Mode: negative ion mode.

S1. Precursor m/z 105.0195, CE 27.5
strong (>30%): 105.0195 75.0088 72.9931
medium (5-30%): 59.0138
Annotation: The ion is C3H5O4-.
Fragment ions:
  59.0138 = C2H3O2- loss of CH2O2
  72.9931 = C2HO3- loss of CH4O
  75.0088 = C2H3O3- loss of CH2O
  105.0195 = C3H5O4- precursor

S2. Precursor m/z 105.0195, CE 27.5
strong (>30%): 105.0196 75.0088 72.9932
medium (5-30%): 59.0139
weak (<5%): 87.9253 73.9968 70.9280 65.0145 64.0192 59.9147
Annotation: The ion is C3H5O4-.
Fragment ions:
  59.0139 = C2H3O2- loss of CH2O2
  72.9932 = C2HO3- loss of CH4O
  75.0088 = C2H3O3- loss of CH2O
  105.0196 = C3H5O4- precursor

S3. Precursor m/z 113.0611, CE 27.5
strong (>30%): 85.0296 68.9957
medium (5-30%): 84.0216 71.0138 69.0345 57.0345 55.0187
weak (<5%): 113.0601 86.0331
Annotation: The ion is C6H9O2-.
Fragment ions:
  55.0187 = C3H3O- loss of C3H6O
  57.0345 = C3H5O- loss of C3H4O
  69.0345 = C4H5O- loss of C2H4O
  71.0138 = C3H3O2- loss of C3H6
  85.0296 = C4H5O2- loss of C2H4
  113.0601 = C6H9O2- precursor

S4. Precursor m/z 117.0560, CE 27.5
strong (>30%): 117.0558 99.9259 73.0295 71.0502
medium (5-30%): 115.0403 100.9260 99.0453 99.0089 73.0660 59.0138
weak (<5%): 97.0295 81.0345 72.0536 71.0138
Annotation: The ion is C5H9O3-. Likely class: Fatty Acyls.
Fragment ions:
  59.0138 = C2H3O2- loss of C3H6O
  71.0502 = C4H7O- loss of CH2O2
  73.0295 = C3H5O2- loss of C2H4O
  73.0660 = C4H9O- loss of CO2
  81.0345 = C5H5O- loss of 2 H2O
  99.0453 = C5H7O2- loss of H2O
  117.0558 = C5H9O3- precursor

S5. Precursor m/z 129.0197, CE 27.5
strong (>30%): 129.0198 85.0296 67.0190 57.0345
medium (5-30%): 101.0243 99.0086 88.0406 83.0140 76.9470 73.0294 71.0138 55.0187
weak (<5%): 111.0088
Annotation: The ion is C5H5O4-.
Fragment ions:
  55.0187 = C3H3O- loss of C2H2O3
  57.0345 = C3H5O- loss of C2O3
  67.0190 = C4H3O- loss of CH2O3
  71.0138 = C3H3O2- loss of C2H2O2
  73.0294 = C3H5O2- loss of C2O2
  83.0140 = C4H3O2- loss of CH2O2
  85.0296 = C4H5O2- loss of CO2
  99.0086 = C4H3O3- loss of CH2O
  101.0243 = C4H5O3- loss of CO
  111.0088 = C5H3O3- loss of H2O
  129.0198 = C5H5O4- precursor

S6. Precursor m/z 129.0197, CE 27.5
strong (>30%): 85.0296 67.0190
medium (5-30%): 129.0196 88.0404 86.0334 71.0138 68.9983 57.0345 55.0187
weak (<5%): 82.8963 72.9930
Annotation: The ion is C5H5O4-.
Fragment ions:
  55.0187 = C3H3O- loss of C2H2O3
  57.0345 = C3H5O- loss of C2O3
  67.0190 = C4H3O- loss of CH2O3
  68.9983 = C3HO2- loss of C2H4O2
  71.0138 = C3H3O2- loss of C2H2O2
  72.9930 = C2HO3- loss of C3H4O
  85.0296 = C4H5O2- loss of CO2
  129.0196 = C5H5O4- precursor

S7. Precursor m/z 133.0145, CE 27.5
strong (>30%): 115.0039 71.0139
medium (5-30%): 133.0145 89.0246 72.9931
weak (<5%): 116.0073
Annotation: [M-H]- of Malic acid (C4H6O5); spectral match. O=C(O)CC(O)C(=O)O. Class: Hydroxy acids and derivatives.
Fragment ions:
  71.0139 = C3H3O2- loss of CH2O3
  72.9931 = C2HO3- loss of C2H4O2
  89.0246 = C3H5O3- loss of CO2
  115.0039 = C4H3O4- loss of H2O
  133.0145 = C4H5O5- precursor

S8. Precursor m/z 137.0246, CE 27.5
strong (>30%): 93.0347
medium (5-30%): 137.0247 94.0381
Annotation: Ion C7H5O3-, likely [M-H]- of C7H6O3; structure open.
Fragment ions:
  93.0347 = C6H5O- loss of CO2
  137.0247 = C7H5O3- precursor
Candidates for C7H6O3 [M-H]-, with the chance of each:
  Salicylic acid, O=C(O)c1ccccc1O: 0.31
  3-hydroxybenzoic acid, O=C(O)c1cccc(O)c1: 0.11
  4-Hydroxybenzoic acid, O=C(O)c1ccc(O)cc1: 0.10
  other: 0.48

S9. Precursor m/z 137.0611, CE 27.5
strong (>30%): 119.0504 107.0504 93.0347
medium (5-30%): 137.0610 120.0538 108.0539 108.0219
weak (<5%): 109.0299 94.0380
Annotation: The ion is C8H9O2-.
Fragment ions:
  93.0347 = C6H5O- loss of C2H4O
  107.0504 = C7H7O- loss of CH2O
  119.0504 = C8H7O- loss of H2O
  137.0610 = C8H9O2- precursor

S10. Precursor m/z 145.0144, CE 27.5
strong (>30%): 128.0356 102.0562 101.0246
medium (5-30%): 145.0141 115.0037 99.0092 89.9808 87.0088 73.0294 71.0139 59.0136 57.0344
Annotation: The ion is C5H5O5-.
Fragment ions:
  57.0344 = C3H5O- loss of C2O4
  59.0136 = C2H3O2- loss of C3H2O3
  71.0139 = C3H3O2- loss of C2H2O3
  73.0294 = C3H5O2- loss of C2O3
  87.0088 = C3H3O3- loss of C2H2O2
  99.0092 = C4H3O3- loss of CH2O2
  101.0246 = C4H5O3- loss of CO2
  115.0037 = C4H3O4- loss of CH2O
  145.0141 = C5H5O5- precursor

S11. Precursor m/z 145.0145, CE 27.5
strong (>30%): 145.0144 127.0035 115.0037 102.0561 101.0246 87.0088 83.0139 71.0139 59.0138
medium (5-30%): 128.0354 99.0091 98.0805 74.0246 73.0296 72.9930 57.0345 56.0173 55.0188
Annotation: The ion is C5H5O5-.
Fragment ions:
  55.0188 = C3H3O- loss of C2H2O4
  57.0345 = C3H5O- loss of C2O4
  59.0138 = C2H3O2- loss of C3H2O3
  71.0139 = C3H3O2- loss of C2H2O3
  72.9930 = C2HO3- loss of C3H4O2
  73.0296 = C3H5O2- loss of C2O3
  83.0139 = C4H3O2- loss of CH2O3
  87.0088 = C3H3O3- loss of C2H2O2
  99.0091 = C4H3O3- loss of CH2O2
  101.0246 = C4H5O3- loss of CO2
  115.0037 = C4H3O4- loss of CH2O
  127.0035 = C5H3O4- loss of H2O
  145.0144 = C5H5O5- precursor

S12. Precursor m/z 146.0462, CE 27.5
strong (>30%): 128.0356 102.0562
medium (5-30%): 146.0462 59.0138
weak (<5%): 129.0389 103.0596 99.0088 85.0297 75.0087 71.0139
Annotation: glutamic acid, NC(CCC(=O)O)C(=O)O; C5H9NO4, [M-H]-. No standard was run.
Fragment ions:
  59.0138 = C2H3O2- acetate or sugar cross-ring ion
  71.0139 = C3H3O2- loss of C2H5NO2
  102.0562 = C4H8NO2- loss of CO2
  128.0356 = C5H6NO3- loss of H2O
  146.0462 = C5H8NO4- precursor
Candidates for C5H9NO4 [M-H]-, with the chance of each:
  glutamic acid, NC(CCC(=O)O)C(=O)O: 0.94
  other: 0.06

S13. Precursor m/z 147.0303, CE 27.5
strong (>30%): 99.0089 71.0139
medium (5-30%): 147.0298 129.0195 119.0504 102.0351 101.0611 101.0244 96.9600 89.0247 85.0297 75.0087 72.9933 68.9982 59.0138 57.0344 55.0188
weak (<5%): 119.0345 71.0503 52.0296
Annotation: The ion is C5H7O5-.
Fragment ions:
  55.0188 = C3H3O- loss of C2H4O4
  57.0344 = C3H5O- loss of C2H2O4
  59.0138 = C2H3O2- loss of C3H4O3
  68.9982 = C3HO2- loss of C2H6O3
  71.0139 = C3H3O2- loss of C2H4O3
  72.9933 = C2HO3- loss of C3H6O2
  75.0087 = C2H3O3- loss of C3H4O2
  85.0297 = C4H5O2- loss of CH2O3
  89.0247 = C3H5O3- loss of C2H2O2
  99.0089 = C4H3O3- loss of CH4O2
  101.0244 = C4H5O3- loss of CH2O2
  129.0195 = C5H5O4- loss of H2O
  147.0298 = C5H7O5- precursor

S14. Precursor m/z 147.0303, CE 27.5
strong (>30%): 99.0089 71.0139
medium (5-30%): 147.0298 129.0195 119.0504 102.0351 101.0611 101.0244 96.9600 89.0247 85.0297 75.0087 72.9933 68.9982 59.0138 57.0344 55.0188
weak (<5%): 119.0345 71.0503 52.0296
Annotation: The ion is C5H7O5-.
Fragment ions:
  55.0188 = C3H3O- loss of C2H4O4
  57.0344 = C3H5O- loss of C2H2O4
  59.0138 = C2H3O2- loss of C3H4O3
  68.9982 = C3HO2- loss of C2H6O3
  71.0139 = C3H3O2- loss of C2H4O3
  72.9933 = C2HO3- loss of C3H6O2
  75.0087 = C2H3O3- loss of C3H4O2
  85.0297 = C4H5O2- loss of CH2O3
  89.0247 = C3H5O3- loss of C2H2O2
  99.0089 = C4H3O3- loss of CH4O2
  101.0244 = C4H5O3- loss of CH2O2
  129.0195 = C5H5O4- loss of H2O
  147.0298 = C5H7O5- precursor

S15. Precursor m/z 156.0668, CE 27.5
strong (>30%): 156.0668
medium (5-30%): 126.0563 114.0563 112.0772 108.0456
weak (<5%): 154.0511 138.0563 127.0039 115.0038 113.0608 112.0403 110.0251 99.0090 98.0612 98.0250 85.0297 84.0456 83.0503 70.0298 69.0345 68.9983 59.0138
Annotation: Ion C7H10NO3-, likely [M-H]- of C7H11NO3; structure open.
Fragment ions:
  59.0138 = C2H3O2- loss of C5H7NO
  68.9983 = C3HO2- loss of C4H9NO
  69.0345 = C4H5O- loss of C3H5NO2
  70.0298 = C3H4NO- loss of C4H6O2
  83.0503 = C5H7O- loss of C2H3NO2
  84.0456 = C4H6NO- loss of C3H4O2
  85.0297 = C4H5O2- loss of C3H5NO
  98.0250 = C4H4NO2- loss of C3H6O
  98.0612 = C5H8NO- loss of C2H2O2
  99.0090 = C4H3O3- loss of C3H7N
  108.0456 = C6H6NO- loss of CH4O2
  110.0251 = C5H4NO2- loss of C2H6O
  112.0403 = C5H6NO2- loss of C2H4O
  112.0772 = C6H10NO- loss of CO2
  113.0608 = C6H9O2- loss of HNCO
  114.0563 = C5H8NO2- loss of C2H2O
  126.0563 = C6H8NO2- loss of CH2O
  138.0563 = C7H8NO2- loss of H2O
  156.0668 = C7H10NO3- precursor
Candidates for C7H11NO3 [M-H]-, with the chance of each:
  4-(2-hydroxyethyl)piperidine-2,6-dione, O=C1CC(CCO)CC(=O)N1: 0.05
  4-acetyl-3-(2-hydroxyethyl)azetidin-2-one, CC(=O)C1NC(=O)C1CCO: 0.04
  3-(2-hydroxyethyl)piperidine-2,6-dione, O=C1CCC(CCO)C(=O)N1: 0.03
  other: 0.88

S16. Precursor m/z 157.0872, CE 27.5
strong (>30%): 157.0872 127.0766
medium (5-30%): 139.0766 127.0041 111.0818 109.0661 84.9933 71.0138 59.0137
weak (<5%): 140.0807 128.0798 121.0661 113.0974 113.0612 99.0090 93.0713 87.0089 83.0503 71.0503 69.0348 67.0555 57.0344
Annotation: The ion is C8H13O3-.
Fragment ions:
  57.0344 = C3H5O-
  59.0137 = C2H3O2- loss of C6H10O
  67.0555 = C5H7- loss of C3H6O3
  69.0348 = C4H5O- loss of C4H8O2
  71.0138 = C3H3O2- loss of C5H10O
  71.0503 = C4H7O- loss of C4H6O2
  83.0503 = C5H7O- loss of C3H6O2
  84.9933 = C3HO3- loss of C5H12
  87.0089 = C3H3O3- loss of C5H10
  93.0713 = C7H9- loss of CH2O2 + H2O
  99.0090 = C4H3O3- loss of C4H10
  109.0661 = C7H9O- loss of CH4O2
  111.0818 = C7H11O- loss of CH2O2
  113.0612 = C6H9O2- loss of C2H4O
  113.0974 = C7H13O- loss of CO2
  121.0661 = C8H9O- loss of 2 H2O
  127.0766 = C7H11O2- loss of CH2O
  139.0766 = C8H11O2- loss of H2O
  157.0872 = C8H13O3- precursor

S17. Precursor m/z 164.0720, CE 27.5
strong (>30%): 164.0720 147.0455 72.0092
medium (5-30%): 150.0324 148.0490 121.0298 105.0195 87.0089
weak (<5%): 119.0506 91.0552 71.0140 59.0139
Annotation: [M-H]-, C9H11NO2, NC(Cc1ccccc1)C(=O)O, Phenylalanine [level 2].
Fragment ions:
  72.0092 = C2H2NO2- loss of C7H8
  119.0506 = C8H7O- loss of CH3NO
  121.0298 = C7H5O2- loss of C2H5N
  147.0455 = C9H7O2- loss of NH3
  164.0720 = C9H10NO2- precursor

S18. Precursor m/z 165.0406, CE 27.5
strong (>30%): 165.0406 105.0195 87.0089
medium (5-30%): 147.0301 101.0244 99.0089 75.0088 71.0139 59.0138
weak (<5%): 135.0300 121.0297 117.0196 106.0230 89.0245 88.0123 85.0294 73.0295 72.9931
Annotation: The ion is C5H9O6-. Likely class: Organooxygen compounds.
Fragment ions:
  59.0138 = C2H3O2-
  71.0139 = C3H3O2- loss of C2H6O4
  72.9931 = C2HO3- loss of C3H8O3
  73.0295 = C3H5O2- loss of C2H4O4
  75.0088 = C2H3O3- loss of C3H6O3
  87.0089 = C3H3O3- loss of C2H6O3
  89.0245 = C3H5O3- loss of C2H4O3
  99.0089 = C4H3O3- loss of CH6O3
  101.0244 = C4H5O3- loss of CH2O2 + H2O
  105.0195 = C3H5O4- loss of C2H4O2
  147.0301 = C5H7O5- loss of H2O
  165.0406 = C5H9O6- precursor

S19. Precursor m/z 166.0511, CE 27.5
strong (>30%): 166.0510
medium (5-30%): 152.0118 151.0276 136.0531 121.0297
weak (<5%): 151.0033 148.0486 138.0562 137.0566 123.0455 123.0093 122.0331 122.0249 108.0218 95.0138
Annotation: Ion C8H8NO3-, likely [M-H]- of C8H9NO3; structure open. Likely class: Phenols.
Fragment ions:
  95.0138 = C5H3O2- loss of C3H5NO
  108.0218 = C6H4O2-•
  121.0297 = C7H5O2- loss of CH3NO
  123.0455 = C7H7O2- loss of HNCO
  151.0276 = C7H5NO3-•
  166.0510 = C8H8NO3- precursor
Candidates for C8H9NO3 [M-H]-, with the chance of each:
  4-ethyl-2-nitrophenol, CCc1ccc(O)c([N+](=O)[O-])c1: 0.16
  other: 0.84

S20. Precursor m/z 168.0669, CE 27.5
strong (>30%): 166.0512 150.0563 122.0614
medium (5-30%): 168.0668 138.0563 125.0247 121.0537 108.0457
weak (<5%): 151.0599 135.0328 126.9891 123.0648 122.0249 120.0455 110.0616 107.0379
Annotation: Neutral formula C8H11NO3 ([M-H]-); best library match pyridoxine, SMILES Cc1ncc(CO)c(CO)c1O.
Fragment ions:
  108.0457 = C6H6NO- loss of C2H4O2
  110.0616 = C6H8NO- loss of C2H2O2
  121.0537 = C7H7NO-•
  122.0249 = C6H4NO2- loss of C2H6O
  122.0614 = C7H8NO- loss of CH2O2
  138.0563 = C7H8NO2- loss of CH2O
  150.0563 = C8H8NO2- loss of H2O
  168.0668 = C8H10NO3- precursor

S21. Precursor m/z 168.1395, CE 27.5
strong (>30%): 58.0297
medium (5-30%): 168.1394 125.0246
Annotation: Ion C10H18NO-, likely [M-H]- of C10H19NO; structure open.
Fragment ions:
  58.0297 = C2H4NO-
  168.1394 = C10H18NO- precursor

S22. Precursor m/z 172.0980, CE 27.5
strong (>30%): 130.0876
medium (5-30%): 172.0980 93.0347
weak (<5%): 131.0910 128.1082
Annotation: Ion C8H14NO3-, likely [M-H]- of C8H15NO3; structure open.
Fragment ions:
  93.0347 = C6H5O- loss of C2H9NO2
  130.0876 = C6H12NO2- loss of C2H2O
  172.0980 = C8H14NO3- precursor
Candidates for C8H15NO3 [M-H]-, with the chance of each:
  N-acetyl-l-leucine, CC(=O)NC(CC(C)C)C(=O)O: 0.06
  N-acetyl-d-norleucine, CCCCC(NC(C)=O)C(=O)O: 0.06
  N-Acetyl-allo-isoleucine, CCC(C)C(NC(C)=O)C(=O)O: 0.05
  other: 0.83

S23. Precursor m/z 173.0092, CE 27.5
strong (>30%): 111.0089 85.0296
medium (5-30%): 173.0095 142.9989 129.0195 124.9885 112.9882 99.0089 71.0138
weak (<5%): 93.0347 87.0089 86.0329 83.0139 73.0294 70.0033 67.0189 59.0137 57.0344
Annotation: Ion C6H5O6-, likely [M-H]- of C6H6O6; structure open.
Fragment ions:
  71.0138 = C3H3O2-
  85.0296 = C4H5O2- loss of C2O4
  99.0089 = C4H3O3- loss of C2H2O3
  111.0089 = C5H3O3- loss of CH2O3
  112.9882 = C4HO4- loss of C2H4O2
  129.0195 = C5H5O4- loss of CO2
  142.9989 = C5H3O5- loss of CH2O
  173.0095 = C6H5O6- precursor
Candidates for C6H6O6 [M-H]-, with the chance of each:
  O=CC(O)C1OC(=O)C(O)=C1O: 0.19
  2-hydroxy-2-(hydroxymethyl)-1,3-dioxepine-4,7-dione, O=C1C=CC(=O)OC(O)(CO)O1: 0.04
  other: 0.77

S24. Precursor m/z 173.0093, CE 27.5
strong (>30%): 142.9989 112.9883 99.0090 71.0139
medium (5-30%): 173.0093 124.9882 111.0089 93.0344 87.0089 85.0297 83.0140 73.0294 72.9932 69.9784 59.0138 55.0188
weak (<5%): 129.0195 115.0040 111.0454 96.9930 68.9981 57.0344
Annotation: Putatively Dehydroascorbic acid (C6H6O6, [M-H]-): C1(=O)C(=O)C(=O)OC1C(O)CO.
Fragment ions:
  55.0188 = C3H3O-
  57.0344 = C3H5O-
  59.0138 = C2H3O2- acetate or sugar cross-ring ion
  68.9981 = C3HO2-
  71.0139 = C3H3O2-
  72.9932 = C2HO3-
  73.0294 = C3H5O2- loss of C3O4
  83.0140 = C4H3O2- loss of C2H2O4
  85.0297 = C4H5O2- loss of C2O4
  87.0089 = C3H3O3- loss of C3H2O3
  96.9930 = C4HO3- loss of C2H4O3
  99.0090 = C4H3O3- loss of C2H2O3
  111.0089 = C5H3O3- loss of CH2O3
  112.9883 = C4HO4- from *C1OC(=O)C(=O)C1=O
  115.0040 = C4H3O4- loss of C2H2O2
  129.0195 = C5H5O4- loss of CO2
  142.9989 = C5H3O5- loss of CH2O
  173.0093 = C6H5O6- precursor

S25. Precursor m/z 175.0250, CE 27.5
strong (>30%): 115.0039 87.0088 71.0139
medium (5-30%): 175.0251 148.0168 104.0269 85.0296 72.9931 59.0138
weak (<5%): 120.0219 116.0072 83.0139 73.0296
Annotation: Putatively Ascorbic acid (C6H8O6, [M-H]-): O=C1OC(C(O)CO)C(O)=C1O The spectrum does not separate it from OCC(O)c1oc(O)c(O)c1O. Belongs to Organoheterocyclic compounds / Dihydrofurans.
Fragment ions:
  59.0138 = C2H3O2-
  71.0139 = C3H3O2-
  72.9931 = C2HO3-
  73.0296 = C3H5O2-
  83.0139 = C4H3O2- loss of C2H4O4
  85.0296 = C4H5O2- loss of C2H2O4
  87.0088 = C3H3O3- loss of C3H4O3
  115.0039 = C4H3O4- loss of C2H4O2
  175.0251 = C6H7O6- precursor

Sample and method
Species named by the depositors: Quercus aliena var. acutiserrata
Instrument: Q Exactive
Study: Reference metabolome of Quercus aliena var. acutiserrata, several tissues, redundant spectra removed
